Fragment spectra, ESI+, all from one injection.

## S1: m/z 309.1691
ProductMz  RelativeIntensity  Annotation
309.1686  100  C17H25O5+ precursor
203.1062  18  C13H15O2+
123.0803  15
277.1442  15  C16H21O4+ (CH4O lost)
121.1011  12  C9H13+
291.1955  11
107.0856  11  C8H11+
95.0857  10  C7H11+
109.1014  10  C8H13+
251.1259  10
249.1479  10  C15H21O3+ (C2H4O2 lost)
97.0648  9  C6H9O+
133.1009  8  C10H13+
231.1384  8  C15H19O2+ (C2H6O3 lost)
235.1322  7  C14H19O3+ (C3H6O2 lost)
207.1005  7
189.1274  7  C13H17O+
135.0804  7  C9H11O+
292.1631  7
179.0686  6
185.1329  6  C14H17+
119.0857  6  C9H11+
Composition C17H25O5+; not identified further. (p = 0.99). It comes off at 537 s.

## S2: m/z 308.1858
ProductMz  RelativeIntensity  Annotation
291.1593  100  C17H23O4+ (NH3 lost)
193.0860  86  C11H13O3+
99.0806  29  C6H11O+
308.1894  23  C17H26NO4+ precursor
161.0598  21  C10H9O2+
273.1508  21
273.1819  15
151.0753  13  C9H11O2+
291.1943  13
135.0806  12  C9H11O+
231.1380  11  C15H19O2+ (C2H7NO2 lost)
119.0856  11  C9H11+
85.0651  11  C5H9O+
95.0856  10  C7H11+
123.0804  10
121.1013  8  C9H13+
83.0495  8  C5H7O+
81.0702  8  C6H9+
107.0858  8  C8H11+
245.1537  8  C16H21O2+ (CH5NO2 lost)
157.1015  8  C12H13+
109.0647  8  C7H9O+
Likely formula C17H22O4 ([M+NH4]+, ion C17H26NO4+). (p = 0.94). It comes off at 536 s.

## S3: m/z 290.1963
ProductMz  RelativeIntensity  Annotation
209.1173  100  C12H17O3+ (C2H11NO2 lost)
181.1223  66  C11H17O2+
241.1436  21  C13H21O4+ (CH7NO lost)
135.1168  8  C10H15+
169.0860  7
121.1012  6  C9H13+
163.1119  6  C11H15O+
227.1278  5  C12H19O4+ (C2H9NO lost)
191.1068  5  C12H15O2+ (C2H13NO3 lost)
153.1272  5  C10H17O+
195.1381  4  C12H19O2+ (C2H9NO3 lost)
115.0390  4
242.2476  4
125.0963  3
Likely formula C14H24O5 ([M+NH4]+, ion C14H28NO5+). (p = 0.99). It comes off at 539 s.

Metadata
Source given for the study: environmental samples
MS platform: Q Exactive
Sample metadata: setting: dark incubation experiment; extract: PPL solid-phase extraction, methanol eluate; material: seawater dissolved organic matter extract
Data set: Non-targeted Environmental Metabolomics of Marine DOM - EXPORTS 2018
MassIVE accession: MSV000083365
